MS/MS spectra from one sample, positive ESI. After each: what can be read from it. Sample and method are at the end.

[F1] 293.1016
201.0906 | 7 <C13H13O2+ (loss of C2H4O4)>
211.0750 | 4 <C14H11O2+ (loss of CH6O4)>
213.0905 | 5 <C14H13O2+ (loss of CH4O4)>
229.0854 | 24 <C14H13O3+ (loss of CH2O2 + H2O)>
231.1010 | 4 <C14H15O3+ (loss of CH2O3)>
239.0696 | 7 <C15H11O3+ (loss of 3 H2O)>
257.0802 | 100 <C15H13O4+ (loss of 2 H2O)>
258.0837 | 8
275.0908 | 32 <C15H15O5+ (loss of H2O)>
293.1015 | 4 <C15H17O6+ (precursor)>
Best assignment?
Level 2: Altenuene | C15H16O6 | [M+H]+ | COc1cc(O)c2c(c1)C1=CC(O)C(O)CC1(C)OC2=O. (Organoheterocyclic compounds > Benzopyrans). Retention 9.1 min.

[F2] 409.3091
55.0544 | 6 <C4H7+>
57.0701 | 18 <C4H9+>
67.0542 | 5 <C5H7+>
69.0698 | 100 <C5H9+>
81.0698 | 11 <C6H9+>
83.0853 | 26 <C6H11+>
93.0697 | 6 <C7H9+>
95.0853 | 15 <C7H11+>
107.0853 | 12 <C8H11+>
109.1010 | 12 <C8H13+>
119.0851 | 4 <C9H11+>
121.1008 | 7 <C9H13+>
123.1166 | 10 <C9H15+>
125.1323 | 9 <C9H17+>
133.1009 | 17 <C10H13+>
135.1166 | 6 <C10H15+>
137.0594 | 7 <C8H9O2+>
145.1009 | 8 <C11H13+>
147.1165 | 8 <C11H15+>
149.1321 | 6 <C11H17+>
154.0494 | 5
161.0957 | 5 <C11H13O+>
161.1324 | 5 <C12H17+>
171.0802 | 5 <C12H11O+>
189.0907 | 37 <C12H13O2+>
191.1063 | 5 <C12H15O2+>
203.1062 | 9 <C13H15O2+>
229.1216 | 5 <C15H17O2+>
267.1736 | 7 <C19H23O+>
283.1685 | 12 <C19H23O2+>
284.1761 | 5
285.1842 | 35 <C19H25O2+>
339.2312 | 11 <C23H31O2+ (loss of C5H10)>
369.2776 | 16 <C25H37O2+ (loss of C3H4)>
391.2980 | 4 <C28H39O+ (loss of H2O)>
409.3089 | 89 <C28H41O2+ (precursor)>
What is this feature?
Likely formula C28H40O2 ([M+H]+, ion C28H41O2+). Likely class: Steroids and steroid derivatives. Retention 9.1 min.
Chance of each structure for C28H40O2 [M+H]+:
- ganodesterone, CC(C)C(C)C=CC(C)C1CCC2C3=CC(=O)C4=CC(=O)CCC4(C)C3CCC21C, p=14%
- CC(C)C(C)C=CC(C)C1CCC2C3=C(CCC21C)C1(C)CCC(=O)CC1=CC3=O (in silico), p=10%
- other, p=76%

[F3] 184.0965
72.0806 | 2 <C4H10N+>
81.0697 | 2 <C6H9+>
83.0490 | 2 <C5H7O+>
86.0963 | 3 <C5H12N+ (loss of C4H2O3)>
93.0697 | 3 <C7H9+ (loss of C2H5NO3)>
95.0853 | 1
97.0647 | 5 <C6H9O+ (loss of C3H5NO2)>
111.0439 | 2 <C6H7O2+ (loss of C3H7NO)>
111.0802 | 3 <C7H11O+ (loss of C2H3NO2)>
114.9560 | 2
115.9640 | 2
116.9717 | 3
117.9795 | 3
118.9670 | 2
120.9649 | 2
121.0646 | 4 <C8H9O+ (loss of CH5NO2)>
121.1008 | 2
123.0439 | 2 <C7H7O2+ (loss of C2H7NO)>
124.0755 | 2 <C7H10NO+ (loss of C2H4O2)>
125.0234 | 2 <C6H5O3+ (loss of C3H9N)>
125.0595 | 29 <C7H9O2+ (loss of C2H5NO)>
132.9667 | 2
139.0751 | 39 <C8H11O2+ (loss of CH3NO)>
139.9875 | 2
140.0787 | 2
141.9831 | 6
142.0496 | 5 <C6H8NO3+ (loss of C3H6)>
142.0861 | 4 <C7H12NO2+ (loss of C2H2O)>
142.9924 | 2
143.9807 | 2
157.0857 | 6 <C8H13O3+ (loss of HCN)>
161.9691 | 2
165.0907 | 2
166.0858 | 10 <C9H12NO2+ (loss of H2O)>
167.0699 | 23 <C9H11O3+ (loss of NH3)>
184.0963 | 100 <C9H14NO3+ (precursor)>
Best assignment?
The ion is C9H14NO3+. Retention 9.1 min.

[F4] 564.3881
57.0701 | 15 <C4H9+>
62.0602 | 37 <C2H8NO+>
67.0542 | 6 <C5H7+>
69.0698 | 9 <C5H9+>
71.0854 | 12 <C5H11+>
81.0697 | 11 <C6H9+>
83.0854 | 8 <C6H11+>
85.1011 | 7 <C6H13+>
95.0854 | 15 <C7H11+>
97.1010 | 7 <C7H13+>
109.1011 | 8 <C8H13+>
133.0646 | 5 <C9H9O+>
147.0802 | 8 <C10H11O+>
148.0388 | 5 <C8H6NO2+>
161.0593 | 16 <C10H9O2+>
176.0703 | 11 <C10H10NO2+>
178.0860 | 4 <C10H12NO2+>
187.0753 | 4 <C12H11O2+>
189.0908 | 11 <C12H13O2+>
205.0856 | 5 <C12H13O3+>
208.0964 | 57 <C11H14NO3+>
209.1000 | 5
224.0912 | 8 <C11H14NO4+>
234.1119 | 5 <C13H16NO3+>
248.0913 | 7 <C13H14NO4+>
262.1064 | 4 <C14H16NO4+>
268.2631 | 4
280.1174 | 5 <C14H18NO5+>
282.2785 | 49 <C18H36NO+>
300.2891 | 14 <C18H38NO2+>
308.2939 | 100 <C20H38NO+>
309.2969 | 4
326.3045 | 26 <C20H40NO2+>
500.4813 | 4
518.4927 | 5
546.4846 | 4
Identity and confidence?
Best ion formula, uncertain: C32H54NO7+. Retention 9.1 min.

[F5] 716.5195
57.0701 | 10 <C4H9+>
67.0542 | 10 <C5H7+>
69.0699 | 6 <C5H9+>
71.0855 | 10 <C5H11+>
81.0698 | 15 <C6H9+>
83.0854 | 8 <C6H11+>
85.1010 | 7 <C6H13+>
93.0698 | 3
95.0854 | 17 <C7H11+>
97.1011 | 4 <C7H13+>
109.1010 | 9 <C8H13+>
123.1166 | 4 <C9H15+>
177.0881 | 4
239.2363 | 3
282.2786 | 21 <C18H36NO+>
306.2785 | 100 <C20H36NO+>
307.2820 | 11
313.2729 | 33 <C19H37O3+>
314.2765 | 4
337.2728 | 6 <C21H37O3+>
351.1923 | 3
575.5019 | 41 <C37H67O4+>
576.5049 | 9
Best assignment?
Level 3: PE 34:2 | C39H74NO8P | [M+H]+. Only the total of carbons and double bonds is known. Retention 9.1 min.

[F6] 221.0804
69.0334 | 33 <C4H5O+>
83.0490 | 5 <C5H7O+>
111.0438 | 52 <C6H7O2+>
137.0231 | 3 <C7H5O3+ (loss of C5H8O)>
149.0593 | 2
165.0543 | 4 <C9H9O3+ (loss of C3H4O)>
175.0751 | 2
177.0542 | 4 <C10H9O3+ (loss of C2H4O)>
179.0699 | 2 <C10H11O3+ (loss of C2H2O)>
191.0699 | 5 <C11H11O3+ (loss of CH2O)>
193.0855 | 9 <C11H13O3+ (loss of CO)>
221.0803 | 100 <C12H13O4+ (precursor)>
Annotation?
The ion is C12H13O4+. Retention 9.1 min.

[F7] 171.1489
55.0544 | 5 <C4H7+>
57.0701 | 2
72.0443 | 36 <C3H6NO+ (loss of C6H13N)>
81.0698 | 2
83.0853 | 9 <C6H11+ (loss of C3H8N2O)>
84.0442 | 5 <C4H6NO+ (loss of C5H13N)>
89.0707 | 65 <C3H9N2O+ (loss of C6H10)>
100.1119 | 7 <C6H14N+ (loss of C3H5NO)>
109.1010 | 3
111.0438 | 2
130.0497 | 7
153.0904 | 2
171.1487 | 100 <C9H19N2O+ (precursor)>
Identity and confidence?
Likely formula C9H18N2O ([M+H]+, ion C9H19N2O+). Retention 9.1 min.
Chance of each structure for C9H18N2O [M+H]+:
- 3-Cyclohexyl-1,1-dimethylurea, CN(C)C(=O)NC1CCCCC1, p=14%
- other, p=86%

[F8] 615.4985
55.0545 | 15 <C4H7+>
57.0701 | 10 <C4H9+>
67.0542 | 53 <C5H7+>
69.0698 | 28 <C5H9+>
79.0540 | 15 <C6H7+>
81.0697 | 75 <C6H9+>
83.0853 | 23 <C6H11+>
91.0540 | 13 <C7H7+>
93.0697 | 37 <C7H9+>
95.0853 | 67 <C7H11+>
97.1010 | 17 <C7H13+>
105.0697 | 16 <C8H9+>
107.0853 | 28 <C8H11+>
109.1010 | 39 <C8H13+>
119.0853 | 22 <C9H11+>
121.1009 | 31 <C9H13+>
123.1165 | 23 <C9H15+>
131.0854 | 14 <C10H11+>
133.1009 | 20 <C10H13+>
135.1166 | 27 <C10H15+>
137.1322 | 9 <C10H17+>
145.1009 | 17 <C11H13+>
147.1165 | 19 <C11H15+>
149.1321 | 15 <C11H17+>
159.1166 | 11 <C12H15+>
161.1322 | 18 <C12H17+>
163.1477 | 11 <C12H19+>
173.1319 | 13 <C13H17+>
175.1477 | 9 <C13H19+>
187.1478 | 11 <C14H19+>
261.2208 | 20 <C18H29O+>
335.2183 | 14
335.2573 | 20 <C21H35O3+>
337.2723 | 21 <C21H37O3+>
597.4884 | 12
615.5042 | 100 <C39H67O5+ (precursor)>
Identity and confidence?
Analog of DG 36:6; mass difference +2.0157, +H2. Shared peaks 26, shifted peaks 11. Formula C39H66O5, [M+H]+. Likely change: two more hydrogens (a reduced form). The scaffold is a hypothesis. Retention 9.2 min.

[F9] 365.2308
69.0700 | 17 <C5H9+>
81.0698 | 27 <C6H9+>
83.0853 | 10 <C6H11+>
93.0697 | 12 <C7H9+>
95.0489 | 28 <C6H7O+>
95.0853 | 33 <C7H11+>
105.0696 | 11 <C8H9+>
107.0854 | 21 <C8H11+>
109.1011 | 39 <C8H13+>
119.0853 | 36 <C9H11+>
121.1010 | 36 <C9H13+>
123.0439 | 38 <C7H7O2+>
133.1009 | 20 <C10H13+>
141.0546 | 30 <C7H9O3+>
145.1008 | 22 <C11H13+>
147.1166 | 27 <C11H15+>
159.1165 | 11 <C12H15+>
168.1019 | 18
185.0955 | 11 <C13H13O+>
185.1319 | 11 <C14H17+>
187.1476 | 20 <C14H19+>
189.1635 | 70 <C14H21+>
198.1122 | 95
201.1635 | 11 <C15H21+>
203.1061 | 14 <C13H15O2+>
221.1173 | 27 <C13H17O3+>
225.1272 | 13
231.1375 | 13 <C15H19O2+>
243.1377 | 19
293.1877 | 12
306.2791 | 29
311.2004 | 27 <C21H27O2+ (loss of 3 H2O)>
325.1404 | 33
329.2104 | 100 <C21H29O3+ (loss of 2 H2O)>
330.2135 | 14
347.2206 | 72 <C21H31O4+ (loss of H2O)>
What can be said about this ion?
Likely formula C21H32O5 ([M+H]+, ion C21H33O5+). Retention 9.2 min.

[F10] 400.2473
79.0541 | 10 <C6H7+>
81.0698 | 17 <C6H9+>
84.0442 | 16 <C4H6NO+>
93.0697 | 12 <C7H9+>
95.0853 | 15 <C7H11+>
105.0697 | 25 <C8H9+>
107.0853 | 23 <C8H11+>
109.1009 | 13 <C8H13+>
119.0854 | 12 <C9H11+>
121.1010 | 11 <C9H13+>
131.0854 | 8 <C10H11+>
133.1010 | 10 <C10H13+>
135.1163 | 7
145.1008 | 34 <C11H13+>
147.1168 | 9 <C11H15+>
152.0340 | 9 <C7H6NO3+>
152.0703 | 9 <C8H10NO2+>
156.0648 | 7 <C7H10NO3+>
159.1165 | 18 <C12H15+>
161.1319 | 9 <C12H17+>
163.1481 | 10 <C12H19+>
168.1013 | 7
170.0443 | 7 <C7H8NO4+>
173.1316 | 8 <C13H17+>
178.0858 | 18 <C10H12NO2+>
182.0808 | 10 <C9H12NO3+>
188.0550 | 13
196.0965 | 40 <C10H14NO3+>
200.0912 | 17
201.1633 | 100 <C15H21+>
202.1670 | 9
229.1945 | 10
332.1852 | 7 <C19H26NO4+ (loss of C5H8)>
356.2206 | 7
382.2328 | 17
400.2423 | 29
What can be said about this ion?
[M+H]+ of C24H33NO4. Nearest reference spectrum Altersetin, CC=CC=CC1C=CC2CC(C)CCC2C1(C)C(O)=C1C(=O)C(C(C)O)N=C1O; the fit is partial, so an isomer is as likely. The spectrum does not separate it from CC=CC=CC1C=CC2CC(C)CCC2C1(C)C(=O)c1c(O)[nH]c(C(C)O)c1O. Compound class: Organoheterocyclic compounds > Pyrrolines. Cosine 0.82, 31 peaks. Retention 9.2 min.

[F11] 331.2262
57.0701 | 10 <C4H9+>
67.0542 | 16 <C5H7+>
69.0699 | 51 <C5H9+>
81.0335 | 10 <C5H5O+>
81.0698 | 32 <C6H9+>
83.0855 | 20 <C6H11+>
93.0697 | 21 <C7H9+>
95.0490 | 38 <C6H7O+>
95.0854 | 39 <C7H11+>
105.0698 | 14 <C8H9+>
107.0853 | 27 <C8H11+>
109.1010 | 100 <C8H13+>
119.0855 | 17 <C9H11+>
121.1010 | 33 <C9H13+>
123.0439 | 39 <C7H7O2+>
123.1166 | 17 <C9H15+>
131.0853 | 10 <C10H11+>
133.1012 | 15 <C10H13+>
135.1167 | 44 <C10H15+>
141.0544 | 37 <C7H9O3+>
145.1012 | 12 <C11H13+>
147.1167 | 18 <C11H15+>
149.1324 | 24 <C11H17+>
163.1477 | 14 <C12H19+>
175.1115 | 16 <C12H15O+>
189.1634 | 26 <C14H21+>
191.1791 | 32 <C14H23+>
211.1481 | 10 <C16H19+>
213.1268 | 11 <C15H17O+>
221.1161 | 16 <C13H17O3+>
229.1587 | 9 <C16H21O+>
231.1379 | 10 <C15H19O2+>
239.1428 | 10
295.2044 | 28 <C21H27O+ (loss of 2 H2O)>
313.2154 | 43 <C21H29O2+ (loss of H2O)>
331.2295 | 36 <C21H31O3+ (precursor)>
Best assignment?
Likely formula C21H30O3 ([M+H]+, ion C21H31O3+). Likely class: Prenol lipids. Retention 9.2 min.

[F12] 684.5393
60.0445 | 27 <C2H6NO+>
67.0542 | 13 <C5H7+>
69.0698 | 11 <C5H9+>
81.0697 | 18 <C6H9+>
83.0853 | 10 <C6H11+>
93.0697 | 8 <C7H9+>
95.0853 | 19 <C7H11+>
97.0646 | 9 <C6H9O+>
97.1010 | 8 <C7H13+>
109.1010 | 16 <C8H13+>
121.1008 | 13 <C9H13+>
135.1165 | 10 <C10H15+>
177.0879 | 8
250.2523 | 15 <C17H32N+>
264.2679 | 17 <C18H34N+>
268.2628 | 36 <C17H34NO+>
278.2471 | 9 <C18H32NO+>
282.2785 | 29 <C18H36NO+>
300.2885 | 8 <C18H38NO2+>
306.2777 | 14 <C20H36NO+>
337.2727 | 12 <C21H37O3+>
338.2754 | 7
493.3866 | 12 <C30H53O5+>
500.4813 | 50 <C34H62NO+>
501.4853 | 10
518.4915 | 49 <C34H64NO2+>
519.4957 | 10
546.4871 | 100 <C35H64NO3+>
547.4902 | 21
564.4966 | 53 <C35H66NO4+>
565.5000 | 11
606.5079 | 17 <C37H68NO5+ (loss of C2H6O3)>
624.5170 | 18 <C37H70NO6+ (loss of C2H4O2)>
666.5264 | 7
666.6376 | 21
684.5454 | 15 <C39H74NO8+ (precursor)>
What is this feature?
Best ion formula, uncertain: C39H74NO8+. Retention 9.2 min.

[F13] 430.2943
105.0697 | 4 <C8H9+>
109.1010 | 3 <C8H13+>
119.0853 | 4 <C9H11+>
145.1009 | 3 <C11H13+>
161.1321 | 9 <C12H17+>
163.1477 | 6 <C12H19+>
170.1172 | 29 <C9H16NO2+ (*c1c(O)c(C(C)CC)n(C)c1O)>
171.1176 | 3
182.1172 | 25 <C10H16NO2+>
196.0963 | 8 <C10H14NO3+ (*C(=O)c1c(O)c(C(C)CC)n(C)c1O)>
196.1328 | 6 <C11H18NO2+>
213.1632 | 6 <C16H21+>
214.1069 | 100 <C10H16NO4+>
215.1104 | 6
217.1945 | 4 <C16H25+>
224.1638 | 3 <C13H22NO2+>
225.1635 | 5 <C17H21+>
231.1737 | 3 <C16H23O+>
243.1736 | 4 <C17H23O+>
261.1845 | 4 <C17H25O2+ (*C(=O)C1C2C(C)CC(C)CC2C=CC1C1(C)OC1C)>
316.2261 | 6 <C20H30NO2+>
340.2262 | 11 <C22H30NO2+ (loss of C4H10O2)>
355.2131 | 4
358.2369 | 12 <C22H32NO3+ (*C1C=CC2CC(C)CC(C)C2C1C(=O)c1c(O)c(C(C)CC)n(C)c1O)>
384.2888 | 5 <C25H38NO2+ (loss of CH2O2)>
388.2838 | 5 <C24H38NO3+ (loss of C2H2O)>
394.2730 | 17 <C26H36NO2+ (loss of 2 H2O)>
395.2770 | 3
412.2834 | 77 <C26H38NO3+ (loss of H2O)>
413.2868 | 14
430.2940 | 12 <C26H40NO4+ (precursor)>
What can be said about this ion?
[M+H]+ of C26H39NO4; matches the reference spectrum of CCC(C)c1c(O)c(C(=O)C2C3C(C)CC(C)CC3C=CC2C2(C)OC2C)c(O)n1C. Retention 9.2 min.

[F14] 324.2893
57.0701 | 3
62.0602 | 100 <C2H8NO+>
67.0542 | 6 <C5H7+>
69.0699 | 5 <C5H9+>
81.0698 | 11 <C6H9+>
83.0854 | 4
95.0854 | 10 <C7H11+>
97.1012 | 3
109.1010 | 6 <C8H13+>
123.1164 | 4
284.2942 | 6
306.2788 | 3
307.2607 | 3
324.2886 | 17 <C20H38NO2+ (precursor)>
Which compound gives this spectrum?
Lipid NAE 18:2 (C20H37NO2, [M+H]+); chains and positions are not fixed. Retention 9.2 min.

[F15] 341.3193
55.0544 | 6 <C4H7+>
67.0542 | 12 <C5H7+>
69.0698 | 20 <C5H9+>
81.0697 | 67 <C6H9+>
83.0853 | 16 <C6H11+>
93.0697 | 19 <C7H9+>
95.0853 | 85 <C7H11+>
97.1010 | 14 <C7H13+>
105.0698 | 9 <C8H9+>
107.0853 | 39 <C8H11+>
109.1010 | 65 <C8H13+>
111.1166 | 9 <C8H15+>
119.0853 | 16 <C9H11+>
121.1009 | 42 <C9H13+>
123.1166 | 58 <C9H15+>
133.1009 | 18 <C10H13+>
135.1166 | 41 <C10H15+>
137.1322 | 27 <C10H17+>
147.1165 | 24 <C11H15+>
149.1322 | 43 <C11H17+>
151.1478 | 8 <C11H19+>
161.1321 | 20 <C12H17+>
163.1477 | 43 <C12H19+>
175.1478 | 17 <C13H19+>
177.1634 | 29 <C13H21+>
189.1634 | 20 <C14H21+>
191.1791 | 24 <C14H23+>
203.1790 | 28 <C15H23+>
205.1946 | 12 <C15H25+>
217.1945 | 31 <C16H25+>
231.2102 | 27 <C17H27+>
245.2259 | 12 <C18H29+ (loss of C7H12)>
259.2417 | 8 <C19H31+ (loss of C6H10)>
271.2414 | 9 <C20H31+ (loss of C5H10)>
285.2572 | 6 <C21H33+ (loss of C4H8)>
341.3192 | 100 <C25H41+ (precursor)>
What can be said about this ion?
The ion is C25H41+. Retention 9.2 min.

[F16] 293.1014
197.0593 | 3 <C13H9O2+ (loss of C2H8O4)>
201.0905 | 7 <C13H13O2+ (loss of C2H4O4)>
211.0748 | 5 <C14H11O2+ (loss of CH6O4)>
213.0906 | 5 <C14H13O2+ (loss of CH4O4)>
229.0854 | 24 <C14H13O3+ (loss of CH2O2 + H2O)>
231.1010 | 5 <C14H15O3+ (loss of CH2O3)>
239.0696 | 6 <C15H11O3+ (loss of 3 H2O)>
257.0802 | 100 <C15H13O4+ (loss of 2 H2O)>
258.0836 | 8
275.0908 | 33 <C15H15O5+ (loss of H2O)>
293.1013 | 4 <C15H17O6+ (precursor)>
Which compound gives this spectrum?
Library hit: Altenuene; C15H16O6; [M+H]+; COc1cc(O)c2c(c1)C1=CC(O)C(O)CC1(C)OC2=O. Class: Benzopyrans. Retention 9.2 min.

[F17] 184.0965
72.0807 | 2 <C4H10N+>
81.0698 | 2 <C6H9+>
83.0491 | 2 <C5H7O+>
93.0696 | 2 <C7H9+ (loss of C2H5NO3)>
97.0646 | 4 <C6H9O+ (loss of C3H5NO2)>
111.0440 | 2 <C6H7O2+ (loss of C3H7NO)>
111.0802 | 2 <C7H11O+ (loss of C2H3NO2)>
114.9561 | 3
115.9638 | 2
116.9716 | 4
117.9794 | 4
118.9672 | 3
119.9671 | 2
120.9647 | 3
121.0646 | 4 <C8H9O+ (loss of CH5NO2)>
121.1009 | 2
123.0438 | 2 <C7H7O2+ (loss of C2H7NO)>
124.0755 | 2 <C7H10NO+ (loss of C2H4O2)>
125.0233 | 2 <C6H5O3+ (loss of C3H9N)>
125.0595 | 30 <C7H9O2+ (loss of C2H5NO)>
132.9667 | 3
139.0751 | 39 <C8H11O2+ (loss of CH3NO)>
139.9876 | 2
140.0786 | 2
140.9955 | 2
141.9831 | 9
142.0496 | 5 <C6H8NO3+ (loss of C3H6)>
142.0860 | 4 <C7H12NO2+ (loss of C2H2O)>
142.9926 | 3
143.9806 | 2
157.0857 | 6 <C8H13O3+ (loss of HCN)>
161.9691 | 2
165.0904 | 2
166.0858 | 11 <C9H12NO2+ (loss of H2O)>
167.0699 | 23 <C9H11O3+ (loss of NH3)>
184.0964 | 100 <C9H14NO3+ (precursor)>
Identity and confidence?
The ion is C9H14NO3+. Retention 9.3 min.

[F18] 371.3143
55.0544 | 5 <C4H7+>
57.0701 | 16 <C4H9+ (*CCCC)>
71.0854 | 22 <C5H11+>
83.0489 | 5 <C5H7O+>
101.0595 | 43 <C5H9O2+>
111.0438 | 58 <C6H7O2+>
129.0543 | 100 <C6H9O3+>
130.0576 | 3
147.0648 | 58 <C6H11O4+>
Annotation?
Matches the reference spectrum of Di(2-ethylhexyl) adipate. Formula C22H42O4, ion [M+H]+, structure CCCCC(CC)COC(=O)CCCCC(=O)OCC(CC)CCCC. Class: Lipids and lipid-like molecules / Fatty Acyls. Retention 9.3 min.

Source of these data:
Source: Alternaria
Instrument: Q Exactive
Study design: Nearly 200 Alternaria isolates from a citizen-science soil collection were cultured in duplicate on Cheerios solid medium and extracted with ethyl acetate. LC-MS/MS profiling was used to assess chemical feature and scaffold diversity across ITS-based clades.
Time: 3 weeks
Method: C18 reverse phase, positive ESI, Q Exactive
Material: fungal culture extract
Extract: ethyl acetate
Project: Chemical and Genetic Fungal Diversity
MassIVE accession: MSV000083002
